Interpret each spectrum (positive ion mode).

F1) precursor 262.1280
over 25%: 72.082 198.111 216.123 [C10H18NO4+ loss of CH2O2] 244.119 [C11H18NO5+ loss of H2O] 262.129 [precursor] | up to 25%: 55.058 56.053 59.041 70.065 [C4H8N+] 81.035 84.046 84.082 [C5H10N+] 85.030 86.097 [C5H12N+] 87.033 97.030 102.091 [C5H12NO+] 112.040 [C5H6NO2+] 114.092 [C6H12NO+] 118.088 126.096 127.038 [C6H7O3+] 129.069 129.104 130.043 130.086 [C6H12NO2+] 133.077 143.060 150.092 [C9H12NO+] 154.085 156.099 161.070 164.073 196.097 [C10H14NO3+ loss of CH6O3] 226.112 244.081
-> The ion is C11H20NO6+. This ion alone may not settle the call. Elutes at 1.4 min.

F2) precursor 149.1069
over 25%: 80.050 [C5H6N+ loss of C4H7N] 149.107 [precursor] | up to 25%: 51.027 53.007 53.042 54.037 55.058 65.040 66.036 67.029 67.056 70.068 77.041 78.036 79.054 79.058 92.051 93.058 94.067 95.061 [C5H7N2+ loss of C4H6] 106.067 107.061 [C6H7N2+ loss of C3H6] 108.079 119.057 121.077 [C7H9N2+ loss of C2H4] 122.085 131.062 132.073 133.075 [C8H9N2+ loss of CH4] 134.083 [C8H10N2+•] 147.093
-> Ion C9H13N2+, likely [M+H]+ of C9H12N2; structure open. Elutes at 1.4 min.

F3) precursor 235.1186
over 25%: 70.068 82.055 83.062 93.046 110.072 162.103 [C9H12N3+ loss of C2H3NO2] 235.119 [precursor] | up to 25%: 54.038 56.054 66.036 81.047 95.063 98.060 [C5H8NO+] 118.086 121.041 [C6H5N2O+] 121.077 123.055 [C6H7N2O+] 137.071 [C7H9N2O+ loss of C4H6N2O] 138.066 [C6H8N3O+ loss of C5H7NO] 149.071 [C8H9N2O+ loss of C3H6N2O] 154.074 166.062 [C7H8N3O2+ loss of C4H7N] 190.097 [C10H12N3O+ loss of CH3NO] 207.124 [C10H15N4O+ loss of CO] 217.107 [C11H13N4O+ loss of H2O] 218.095
-> Putatively Cyclo(his-pro) (C11H14N4O2, [M+H]+): O=C1C(Cc2cnc[nH]2)NC(=O)C2CCCN12. Compound class: Carboxylic acids and derivatives. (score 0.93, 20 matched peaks). Elutes at 1.4 min.

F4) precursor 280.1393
over 25%: 198.113 [C10H16NO3+ loss of CH6O4] 216.123 [C10H18NO4+ loss of CH2O2 + H2O] 244.118 [C11H18NO5+ loss of 2 H2O] 262.128 [C11H20NO6+ loss of H2O] | up to 25%: 55.057 56.052 57.037 59.039 69.035 72.083 81.035 84.045 84.082 [C5H10N+] 85.031 86.100 87.032 97.028 [C5H5O2+] 99.045 102.092 [C5H12NO+] 112.039 114.092 [C6H12NO+] 118.087 [C5H12NO2+] 126.089 127.040 130.087 [C6H12NO2+] 138.055 143.059 149.020 150.091 [C9H12NO+] 154.086 [C8H12NO2+] 156.101 161.068 180.101 196.097 [C10H14NO3+ loss of CH8O4] 226.110 234.136
-> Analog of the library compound (CC(C)(C)C(N)C(=O)OCC(=O)C(O)C(O)C(O)CO); mass difference -14.0157, -CH2. 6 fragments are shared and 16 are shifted. Likely C11H21NO7, observed as [M+H]+. Probably one CH2 fewer (demethylated form or lower homolog); the site is not known. The formula is firmer than the structure. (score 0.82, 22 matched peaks). Elutes at 1.4 min.

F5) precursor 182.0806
over 25%: 77.040 91.055 [C7H7+ benzyl/tropylium] 119.049 [C8H7O+ loss of CH5NO2] 136.076 [C8H10NO+ tyrosine immonium] | up to 25%: 50.018 51.027 65.041 79.056 87.045 94.042 95.050 [C6H7O+ (piece *c1ccc(O)cc1)] 96.045 103.054 [C8H7+ loss of CH5NO3] 107.050 [C7H7O+ hydroxybenzyl] 109.065 [C7H9O+ (piece *Cc1ccc(O)cc1)] 117.060 118.067 123.044 [C7H7O2+ loss of C2H5NO] 147.045 [C9H7O2+ loss of H2O + NH3] 165.053 [C9H9O3+ loss of NH3] 182.083 [precursor]
-> [M+H]+ of Tyrosine (C9H11NO3); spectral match. NC(Cc1ccc(O)cc1)C(=O)O. Compound class: Organic acids and derivatives / Carboxylic acids and derivatives. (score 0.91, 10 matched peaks). Elutes at 1.4 min.

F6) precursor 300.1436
over 25%: 121.065 [C8H9O+] 282.133 [C14H20NO5+ loss of H2O] | up to 25%: 51.026 77.040 81.034 91.055 [C7H7+] 93.071 [C7H9+] 97.029 103.055 [C8H7+] 127.038 144.065 [C6H10NO3+] 150.091 [C9H12NO+] 162.076 [C6H12NO4+] 167.070 [C9H11O3+] 186.113 264.123 [C14H18NO4+ loss of 2 H2O] 300.145 [precursor]
-> Ion C14H22NO6+, likely [M+H]+ of C14H21NO6; structure open. Elutes at 1.4 min.
Ranked candidates for C14H21NO6 [M+H]+: Oc1ccc(CCNCC2(O)OCC(O)C(O)C2O)cc1 (in silico): 6%; OCC1OC(O)(CNCCc2ccc(O)cc2)C(O)C1O (in silico): 5%; something else: 89%

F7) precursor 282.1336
over 25%: 121.065 [C8H9O+] 282.133 [precursor] | up to 25%: 77.040 91.055 [C7H7+] 93.070 [C7H9+] 97.029 103.055 [C8H7+] 133.034 133.067 135.031 144.066 [C6H10NO3+] 150.092 [C9H12NO+] 162.076 [C6H12NO4+] 178.072 [C6H12NO5+] 190.073 200.075 218.081 [C12H12NO3+ loss of C2H8O2] 246.080 264.124 [C14H18NO4+ loss of H2O]
-> The ion is C14H20NO5+. Elutes at 1.4 min.

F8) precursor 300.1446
over 25%: 121.065 [C8H9O+] 282.132 [C14H20NO5+ loss of H2O] | up to 25%: 51.028 77.041 81.035 91.055 [C7H7+] 93.071 97.029 103.055 [C8H7+] 127.039 133.062 144.065 [C6H10NO3+] 150.091 [C9H12NO+] 162.076 [C6H12NO4+] 167.070 264.122 [C14H18NO4+ loss of 2 H2O] 281.238 300.145 [precursor]
-> Ion C14H22NO6+, likely [M+H]+ of C14H21NO6; structure open. Elutes at 1.4 min.

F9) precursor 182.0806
over 25%: 77.041 91.055 [C7H7+ benzyl/tropylium] 95.050 [C6H7O+ (piece *c1ccc(O)cc1)] 107.050 [C7H7O+ hydroxybenzyl] 119.049 [C8H7O+ loss of CH5NO2] 136.075 [C8H10NO+ tyrosine immonium] | up to 25%: 50.019 51.027 65.041 79.056 94.043 103.054 [C8H7+ loss of CH5NO3] 109.064 [C7H9O+ (piece *Cc1ccc(O)cc1)] 117.057 118.066 [C8H8N+ loss of CH2O2 + H2O] 123.044 [C7H7O2+ loss of C2H5NO] 147.043 [C9H7O2+ loss of H2O + NH3] 165.053 [C9H9O3+ loss of NH3] 182.080 [precursor]
-> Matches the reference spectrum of Tyrosine. Formula C9H11NO3, ion [M+H]+, structure NC(Cc1ccc(O)cc1)C(=O)O. Isomers are not excluded. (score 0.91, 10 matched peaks). Elutes at 1.4 min.

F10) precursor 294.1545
over 25%: 86.097 [C5H12N+] 212.127 [C11H18NO3+ loss of CH6O4] 230.138 [C11H20NO4+ loss of CH2O2 + H2O] 258.133 [C12H20NO5+ loss of 2 H2O] 276.144 [C12H22NO6+ loss of H2O] | up to 25%: 57.037 58.033 59.039 69.036 69.072 84.047 85.030 [C4H5O2+] 87.033 88.040 [C3H6NO2+] 96.045 [C5H6NO+] 97.030 [C5H5O2+] 98.097 [C6H12N+] 99.045 100.040 112.040 [C5H6NO2+] 116.106 [C6H14NO+] 127.038 [C6H7O3+] 128.107 [C7H14NO+] 132.102 [C6H14NO2+] 138.055 [C7H8NO2+] 140.107 [C8H14NO+] 143.058 144.067 144.102 [C7H14NO2+] 161.068 164.104 168.101 [C9H14NO2+] 170.118 [C9H16NO2+] 194.118 [C11H16NO2+] 210.112 [C11H16NO3+ loss of CH8O4] 248.149 [C11H22NO5+ loss of CH2O2]
-> Ion C12H24NO7+, likely [M+H]+ of C12H23NO7; structure open. Class: Carboxylic acids and derivatives. Elutes at 1.4 min.

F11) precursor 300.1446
over 25%: 121.065 [C8H9O+] 282.133 [C14H20NO5+ loss of H2O] | up to 25%: 51.027 77.041 91.056 93.071 97.030 103.055 [C8H7+] 144.065 [C6H10NO3+] 150.092 [C9H12NO+] 162.076 [C6H12NO4+] 264.123 [C14H18NO4+ loss of 2 H2O] 300.145 [precursor]
-> Ion C14H22NO6+, likely [M+H]+ of C14H21NO6; structure open. Elutes at 1.5 min.
Ranked candidates for C14H21NO6 [M+H]+: Oc1ccc(CCNCC2(O)OCC(O)C(O)C2O)cc1 (in silico): 6%; OCC1OC(O)(CNCCc2ccc(O)cc2)C(O)C1O (in silico): 5%; something else: 89%

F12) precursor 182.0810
over 25%: 77.041 91.055 [C7H7+ benzyl/tropylium] 95.050 [C6H7O+ (piece *c1ccc(O)cc1)] 119.049 [C8H7O+ loss of CH5NO2] 123.044 [C7H7O2+ loss of C2H5NO] 136.075 [C8H10NO+ tyrosine immonium] | up to 25%: 50.018 51.026 65.041 79.057 94.043 103.055 [C8H7+ loss of CH5NO3] 107.050 109.066 117.059 118.065 [C8H8N+ loss of CH2O2 + H2O] 147.043 [C9H7O2+ loss of H2O + NH3] 165.053 182.080 [precursor]
-> Level 2: Tyrosine | C9H11NO3 | [M+H]+ | NC(Cc1ccc(O)cc1)C(=O)O. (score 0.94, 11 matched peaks). Elutes at 1.5 min.

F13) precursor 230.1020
over 25%: 69.035 70.067 86.061 [C4H8NO+] 97.029 [C5H5O2+] 98.061 [C5H8NO+] 182.080 [C9H12NO3+ loss of CH4O2] 194.081 [C10H12NO3+ loss of 2 H2O] 212.091 [C10H14NO4+ loss of H2O] | up to 25%: 53.041 58.068 68.052 71.070 77.041 81.036 95.041 96.044 [C5H6NO+] 96.083 97.087 109.028 [C6H5O2+] 110.061 [C6H8NO+] 121.065 [C8H9O+] 124.076 [C7H10NO+] 125.047 126.057 127.037 128.068 130.064 138.057 138.088 140.071 [C7H10NO2+ loss of C3H6O3] 142.085 143.090 148.077 152.077 166.085 176.071 [C10H10NO2+ loss of 3 H2O]
-> The ion is C10H16NO5+. Elutes at 1.5 min.

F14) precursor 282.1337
over 25%: 77.039 [C6H5+] 121.065 [C8H9O+] 282.133 [precursor] | up to 25%: 61.012 81.037 84.047 85.026 87.031 91.054 [C7H7+] 93.071 [C7H9+] 97.029 102.045 103.055 [C8H7+] 127.039 [C6H7O3+] 130.051 131.055 133.029 [C8H5O2+] 135.030 [C4H7O5+] 136.036 144.066 [C6H10NO3+] 148.072 150.063 150.090 160.049 162.074 165.078 170.081 [C8H12NO3+] 174.101 178.072 [C6H12NO5+] 182.062 190.071 [C7H12NO5+ loss of C7H8] 218.081 [C12H12NO3+ loss of C2H8O2] 246.081 264.087 264.104 264.123 [C14H18NO4+ loss of H2O]
-> The ion is C14H20NO5+. Elutes at 1.5 min.

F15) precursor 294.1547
over 25%: 86.098 212.127 [C11H18NO3+ loss of CH6O4] 230.138 [C11H20NO4+ loss of CH2O2 + H2O] 258.134 [C12H20NO5+ loss of 2 H2O] 276.144 [C12H22NO6+ loss of H2O] | up to 25%: 57.037 59.039 69.035 69.072 84.045 [C4H6NO+] 85.030 [C4H5O2+] 87.033 88.041 96.045 [C5H6NO+] 97.029 [C5H5O2+] 98.097 [C6H12N+] 112.040 [C5H6NO2+] 116.107 [C6H14NO+] 127.039 [C6H7O3+] 128.107 [C7H14NO+] 132.102 [C6H14NO2+] 138.055 [C7H8NO2+] 140.108 [C8H14NO+] 143.057 144.064 144.101 [C7H14NO2+] 145.050 152.104 161.068 164.106 [C10H14NO+] 168.102 [C9H14NO2+] 170.116 182.117 [C10H16NO2+] 194.116 [C11H16NO2+] 210.112 [C11H16NO3+ loss of CH8O4] 248.149 [C11H22NO5+ loss of CH2O2]
-> Ion C12H24NO7+, likely [M+H]+ of C12H23NO7; structure open. Class: Carboxylic acids and derivatives. Elutes at 1.5 min.

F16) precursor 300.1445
over 25%: 121.065 [C8H9O+] 282.134 [C14H20NO5+ loss of H2O] | up to 25%: 51.027 77.040 91.056 93.071 97.029 103.055 [C8H7+] 144.066 [C6H10NO3+] 150.092 [C9H12NO+] 162.076 [C6H12NO4+] 264.124 [C14H18NO4+ loss of 2 H2O] 300.145 [precursor]
-> Ion C14H22NO6+, likely [M+H]+ of C14H21NO6; structure open. Elutes at 1.5 min.
Ranked candidates for C14H21NO6 [M+H]+: Oc1ccc(CCNCC2(O)OCC(O)C(O)C2O)cc1 (in silico): 6%; OCC1OC(O)(CNCCc2ccc(O)cc2)C(O)C1O (in silico): 5%; something else: 89%

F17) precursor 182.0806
over 25%: 77.040 91.055 [C7H7+ benzyl/tropylium] 95.050 [C6H7O+ (piece *c1ccc(O)cc1)] 119.050 [C8H7O+ loss of CH5NO2] 123.044 [C7H7O2+ loss of C2H5NO] 136.076 [C8H10NO+ tyrosine immonium] | up to 25%: 51.027 65.040 79.056 94.043 103.054 [C8H7+ loss of CH5NO3] 107.050 [C7H7O+ hydroxybenzyl] 118.066 [C8H8N+ loss of CH2O2 + H2O] 147.045 [C9H7O2+ loss of H2O + NH3] 165.055 [C9H9O3+ loss of NH3] 182.080 [precursor]
-> Tyrosine, C9H11NO3, [M+H]+, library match (level 2). SMILES NC(Cc1ccc(O)cc1)C(=O)O. Compound class: Organic acids and derivatives / Carboxylic acids and derivatives. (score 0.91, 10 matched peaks) Possibly an in-source product of F13. Elutes at 1.5 min.

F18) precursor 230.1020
over 25%: 69.036 70.068 86.061 [C4H8NO+] 97.029 [C5H5O2+] 98.061 [C5H8NO+] 121.064 [C8H9O+] 194.080 [C10H12NO3+ loss of 2 H2O] 212.092 [C10H14NO4+ loss of H2O] | up to 25%: 53.044 58.069 68.052 71.071 77.039 [C6H5+] 81.035 91.054 [C7H7+] 96.083 103.055 [C8H7+] 109.028 [C6H5O2+] 110.061 [C6H8NO+] 118.066 [C8H8N+] 125.050 130.067 136.038 138.056 [C7H8NO2+ loss of C3H8O3] 138.090 [C8H12NO+ loss of C2H4O4] 140.071 [C7H10NO2+ loss of C3H6O3] 142.087 [C7H12NO2+ loss of C3H4O3] 143.090 148.078 158.061 [C10H8NO+ loss of H8O4] 159.045 [C10H7O2+ loss of H9NO3] 164.071 [C9H10NO2+ loss of CH6O3] 166.085 176.073 182.084 230.105
-> The ion is C10H16NO5+. Elutes at 1.5 min.
Ranked candidates for C10H17NO6 [M+H-H2O]+: 1-[(2,3,4,5-tetrahydroxyoxan-2-yl)methyl]pyrrolidin-2-one, O=C1CCCN1CC1(O)OCC(O)C(O)C1O: 21%; something else: 79%

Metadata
Source given for the study: vinegar
Acquired on: Agilent 5977B,  TripleTOF5600
Material: commercial vinegar
Project: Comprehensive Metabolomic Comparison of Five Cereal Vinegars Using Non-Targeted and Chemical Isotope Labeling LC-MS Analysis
